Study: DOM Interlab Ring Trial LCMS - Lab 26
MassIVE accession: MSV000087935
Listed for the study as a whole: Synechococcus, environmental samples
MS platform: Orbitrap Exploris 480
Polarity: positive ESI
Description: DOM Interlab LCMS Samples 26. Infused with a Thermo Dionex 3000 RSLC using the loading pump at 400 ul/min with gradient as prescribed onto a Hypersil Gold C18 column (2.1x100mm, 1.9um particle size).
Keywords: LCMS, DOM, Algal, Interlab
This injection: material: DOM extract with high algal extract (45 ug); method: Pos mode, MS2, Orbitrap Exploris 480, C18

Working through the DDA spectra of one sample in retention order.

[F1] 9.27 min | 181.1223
83.0856 | 26 = C6H11+ (loss of C5H6O2)
95.0854 | 46 = C7H11+ (loss of C4H6O2)
107.0855 | 78 = C8H11+ (loss of C3H6O2)
111.0807 | 24
121.1012 | 102
123.0805 | 105
125.0597 | 30 = C7H9O2+ (loss of C4H8)
135.0806 | 33
135.1169 | 128 = C10H15+ (loss of CH2O2)
139.0754 | 53 = C8H11O2+ (loss of C3H6)
163.0754 | 25
163.1118 | 116 = C11H15O+ (loss of H2O)
163.1480 | 46
181.1224 | 999 = precursor
Call: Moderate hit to Dihydroactinidiolide, CC1(C)CCCC2(C)OC(=O)C=C12; C11H16O2 as [M+H]+. The formula is firmer than the structure. Compound class: Benzofurans.

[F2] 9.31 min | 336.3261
55.0542 | 14
58.0651 | 101 = C3H8N+
69.0698 | 16
72.0808 | 459 = C4H10N+
95.0855 | 21 = C7H11+
97.0645 | 16
101.0596 | 15
112.1120 | 23 = C7H14N+
123.0804 | 23
202.0777 | 312
203.0828 | 62
210.2215 | 15
290.2841 | 33 = C20H36N+ (loss of C2H6O)
336.3262 | 999 = precursor
Call: Composition C22H42NO+; not identified further. Confidence 0.93.

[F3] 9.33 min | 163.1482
69.0699 | 33 = C5H9+ (loss of C7H10)
79.0542 | 44 = C6H7+ (loss of C6H12)
81.0699 | 121 = C6H9+ (loss of C6H10)
83.0855 | 34 = C6H11+ (loss of C6H8)
93.0699 | 127 = C7H9+ (loss of C5H10)
95.0854 | 96 = C7H11+ (loss of C5H8)
105.0334 | 40
107.0855 | 263 = C8H11+ (loss of C4H8)
121.0648 | 23
121.1011 | 231
135.0807 | 36
135.1169 | 88 = C10H15+ (loss of C2H4)
145.1012 | 50
163.1481 | 999 = precursor
Call: Composition C12H19+; not identified further. Confidence 1.00.

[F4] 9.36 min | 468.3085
86.0964 | 118 = C5H12N+
104.1069 | 735 = C5H14NO+
184.0733 | 999 = C5H15NO4P+
202.0777 | 757
203.0826 | 131
285.2419 | 36
450.2973 | 105 = C22H45NO6P+ (loss of H2O)
468.3088 | 584 = precursor
Call: Lipid: LPC 14:0 (C22H46NO7P, [M+H]+).

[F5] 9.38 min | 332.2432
81.0699 | 118 = C6H9+
95.0854 | 103 = C7H11+
109.1011 | 107 = C8H13+
121.1011 | 119
187.1481 | 585 = C14H19+
189.1640 | 115 = C14H21+
202.0777 | 277
205.1587 | 731 = C14H21O+
207.1744 | 93 = C14H23O+
237.1848 | 999 = C15H25O2+ (loss of C2H9NO3)
239.2003 | 93 = C15H27O2+ (loss of C2H7NO3)
251.1641 | 114 = C15H23O3+ (loss of C2H11NO2)
283.1903 | 301 = C16H27O4+ (loss of CH7NO)
315.2166 | 114 = C17H31O5+ (loss of NH3)
Call: Composition C17H34NO5+; not identified further. Confidence 1.00.

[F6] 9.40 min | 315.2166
81.0698 | 331 = C6H9+
95.0855 | 395 = C7H11+
107.0856 | 169 = C8H11+
109.1013 | 218 = C8H13+
121.1011 | 250
123.0807 | 147
123.1168 | 132 = C9H15+
125.0597 | 134 = C7H9O2+
187.1482 | 999 = C14H19+
189.1637 | 182 = C14H21+
202.0777 | 784
205.1587 | 940 = C14H21O+
237.1847 | 611 = C15H25O2+ (loss of C2H6O3)
297.1855 | 161
Call: Likely formula C17H30O5 ([M+H]+, ion C17H31O5+). Confidence 0.96.

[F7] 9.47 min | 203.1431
83.0491 | 33 = C5H7O+
119.0855 | 17
133.1013 | 15
147.1167 | 16
157.1011 | 33 = C12H13+ (loss of C2H6O)
159.1168 | 28 = C12H15+ (loss of C2H4O)
161.0960 | 19
161.1324 | 27 = C12H17+ (loss of C2H2O)
170.1090 | 148 = C13H14+•
173.1325 | 22 = C13H17+ (loss of CH2O)
185.1325 | 480 = C14H17+ (loss of H2O)
203.1430 | 999 = precursor
Call: Composition C14H19O+; not identified further. Confidence 1.00.

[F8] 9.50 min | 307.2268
81.0699 | 216 = C6H9+
95.0854 | 261 = C7H11+
97.1010 | 232 = C7H13+
107.0855 | 292 = C8H11+
109.1012 | 207 = C8H13+
123.0805 | 247
125.0961 | 255 = C8H13O+
149.0963 | 302 = C10H13O+
202.0777 | 808
203.1280 | 307
275.2005 | 975 = C18H27O2+ (loss of CH4O)
289.1797 | 247
289.2151 | 196
307.2224 | 999
Call: Composition C19H31O3+; not identified further. Confidence 1.00.

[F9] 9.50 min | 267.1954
81.0699 | 116 = C6H9+
85.0647 | 93 = C5H9O+
95.0855 | 183 = C7H11+
109.1011 | 149 = C8H13+
121.1011 | 122
123.0804 | 143
189.1637 | 85 = C14H21+ (loss of C2H6O3)
193.1223 | 423 = C12H17O2+ (loss of C4H10O)
202.0777 | 398
207.1744 | 117 = C14H23O+ (loss of C2H4O2)
235.1692 | 644 = C15H23O2+ (loss of CH4O)
239.2005 | 328 = C15H27O2+ (loss of CO)
249.1848 | 104 = C16H25O2+ (loss of H2O)
267.1952 | 999 = precursor
Call: Composition C16H27O3+; not identified further. Confidence 1.00.

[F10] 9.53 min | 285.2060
57.0699 | 64 = C4H9+
71.0855 | 48 = C5H11+
95.0855 | 80 = C7H11+
109.1013 | 57 = C8H13+
123.0805 | 47
133.1013 | 92 = C10H13+
189.1638 | 248 = C14H21+ (loss of C2H8O4)
202.0777 | 209
207.1744 | 112 = C14H23O+ (loss of C2H6O3)
217.1588 | 117 = C15H21O+ (loss of CH8O3)
235.1693 | 999 = C15H23O2+ (loss of CH6O2)
253.1797 | 261 = C15H25O3+ (loss of CH4O)
267.1958 | 130 = C16H27O3+ (loss of H2O)
271.1903 | 155 = C15H27O4+ (loss of CH2)
Call: Likely formula C16H28O4 ([M+H]+, ion C16H29O4+). Confidence 0.85.

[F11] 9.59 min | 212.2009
69.0698 | 140 = C5H9+
81.0698 | 72 = C6H9+
83.0855 | 152 = C6H11+
95.0855 | 86 = C7H11+
97.1011 | 185 = C7H13+
100.0757 | 78 = C5H10NO+
111.0805 | 66 = C7H11O+
111.1168 | 96 = C8H15+
114.0913 | 77 = C6H12NO+ (loss of C7H14)
121.1011 | 94
177.1638 | 304 = C13H21+ (loss of H2O + NH3)
195.1743 | 218 = C13H23O+ (loss of NH3)
202.0777 | 256
212.2008 | 999 = precursor
Call: Composition C13H26NO+; not identified further. Confidence 0.99.

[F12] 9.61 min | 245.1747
69.0698 | 131 = C5H9+
81.0699 | 57 = C6H9+
83.0855 | 60 = C6H11+
95.0855 | 60 = C7H11+
97.0647 | 108 = C6H9O+
107.0855 | 79 = C8H11+
121.1012 | 62
135.1168 | 585 = C10H15+
153.1273 | 539 = C10H17O+ (loss of C3H8O3)
163.1117 | 148 = C11H15O+ (loss of C2H10O3)
181.1224 | 66 = C11H17O2+ (loss of C2H8O2)
185.1536 | 69 = C11H21O2+ (loss of C2H4O2)
202.0777 | 78
231.1590 | 999 = C12H23O4+ (loss of CH2)
Call: Likely formula C13H24O4 ([M+H]+, ion C13H25O4+). Likely class: Fatty Acyls. Confidence 1.00.
Structure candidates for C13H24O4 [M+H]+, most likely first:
Dimethyl undecanedioate, COC(=O)CCCCCCCCCC(=O)OC: 0.14
12-methoxy-12-oxododecanoic acid, COC(=O)CCCCCCCCCCC(=O)O: 0.04
other: 0.82

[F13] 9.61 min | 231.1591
69.0699 | 201 = C5H9+
81.0699 | 98 = C6H9+
93.0699 | 86 = C7H9+
97.0648 | 151 = C6H9O+
107.0855 | 105 = C8H11+
121.1011 | 97
135.1169 | 831 = C10H15+ (loss of C2H8O4)
145.1012 | 86 = C11H13+ (loss of CH10O4)
153.1274 | 721 = C10H17O+ (loss of C2H6O3)
163.1118 | 213 = C11H15O+ (loss of CH8O3)
181.1224 | 100 = C11H17O2+ (loss of CH6O2)
202.0777 | 305
217.1435 | 91 = C11H21O4+ (loss of CH2)
231.1593 | 999 = precursor
Call: Composition C12H23O4+; not identified further. Confidence 1.00. May be an in-source fragment of F12.

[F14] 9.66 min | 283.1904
71.0855 | 297 = C5H11+
85.1011 | 216 = C6H13+
95.0855 | 245 = C7H11+
109.1011 | 463 = C8H13+
123.1168 | 312 = C9H15+
163.1482 | 331 = C12H19+
165.1637 | 398 = C12H21+
181.0860 | 273 = C10H13O3+
202.0777 | 314
205.1587 | 245 = C14H21O+ (loss of C2H6O3)
209.1537 | 484 = C13H21O2+ (loss of C3H6O2)
233.1535 | 246 = C15H21O2+ (loss of CH6O2)
251.1640 | 221 = C15H23O3+ (loss of CH4O)
283.1906 | 999 = precursor
Call: Best ion formula, uncertain: C16H27O4+. Confidence 0.89.

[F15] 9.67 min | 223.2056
69.0698 | 128 = C5H9+
81.0699 | 155 = C6H9+
83.0855 | 109 = C6H11+
95.0855 | 180 = C7H11+
99.0440 | 209
107.0855 | 127 = C8H11+
109.1012 | 152 = C8H13+
121.1012 | 147
125.0961 | 685 = C8H13O+ (loss of C7H14)
149.0233 | 133
153.1275 | 114 = C10H17O+ (loss of C5H10)
163.1117 | 120
202.0777 | 483
223.2057 | 999 = precursor
Call: Composition C15H27O+; not identified further. Confidence 1.00.

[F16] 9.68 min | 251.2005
67.0542 | 198 = C5H7+
81.0698 | 314 = C6H9+
93.0698 | 183 = C7H9+
95.0855 | 338 = C7H11+
107.0855 | 191 = C8H11+
109.1011 | 375 = C8H13+
113.0961 | 171 = C7H13O+
121.1011 | 297
123.1169 | 191 = C9H15+
125.0961 | 679 = C8H13O+
135.1168 | 201 = C10H15+
202.0777 | 263
233.1899 | 254 = C16H25O+ (loss of H2O)
251.2004 | 999 = precursor
Call: Composition C16H27O2+; not identified further. Confidence 1.00.

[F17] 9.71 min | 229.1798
67.0542 | 95 = C5H7+
69.0698 | 117 = C5H9+
81.0699 | 265 = C6H9+
83.0855 | 364 = C6H11+
95.0855 | 452 = C7H11+
97.1012 | 95 = C7H13+
109.1011 | 363 = C8H13+
123.1167 | 92 = C9H15+
135.1170 | 74 = C10H15+ (loss of C3H10O3)
165.1637 | 210 = C12H21+ (loss of CH2O2 + H2O)
175.1481 | 209 = C13H19+ (loss of 3 H2O)
183.1745 | 77 = C12H23O+ (loss of CH2O2)
202.0777 | 384
229.1799 | 999 = precursor
Call: Likely formula C13H24O3 ([M+H]+, ion C13H25O3+). Confidence 0.94.

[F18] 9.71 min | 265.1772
67.0542 | 61 = C5H7+
81.0698 | 86 = C6H9+
95.0855 | 109 = C7H11+
107.0855 | 51 = C8H11+
109.1011 | 98 = C8H13+
121.1011 | 50
123.0803 | 39
123.1170 | 44 = C9H15+
139.0754 | 186 = C8H11O2+
153.0911 | 99 = C9H13O2+
202.0777 | 161
233.1537 | 78
247.1693 | 61
265.1779 | 999 = precursor
Call: Likely formula C14H26O3 ([M+Na]+, ion C14H26NaO3+). This ion alone may not settle the call. Confidence 0.92.

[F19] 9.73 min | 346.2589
81.0698 | 124 = C6H9+
95.0855 | 141 = C7H11+
109.1012 | 129 = C8H13+
121.1012 | 125
135.1169 | 135 = C10H15+
201.1638 | 413 = C15H21+
202.0777 | 437
219.1744 | 477 = C15H23O+
221.1902 | 98 = C15H25O+
251.2005 | 999 = C16H27O2+ (loss of C2H9NO3)
253.2165 | 104 = C16H29O2+ (loss of C2H7NO3)
265.1798 | 186 = C16H25O3+ (loss of C2H11NO2)
297.2060 | 335 = C17H29O4+ (loss of CH7NO)
329.2327 | 114 = C18H33O5+ (loss of NH3)
Call: Likely formula C18H32O5 ([M+NH4]+, ion C18H36NO5+). Confidence 0.97.

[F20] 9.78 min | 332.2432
111.0441 | 69 = C6H7O2+
195.1744 | 161 = C13H23O+
202.0777 | 76
223.1693 | 79 = C14H23O2+
251.1641 | 250 = C15H23O3+ (loss of C2H11NO2)
269.1747 | 999 = C15H25O4+ (loss of C2H9NO)
283.1904 | 256 = C16H27O4+ (loss of CH7NO)
314.2844 | 46
Call: Likely formula C17H30O5 ([M+NH4]+, ion C17H34NO5+). Confidence 0.97.
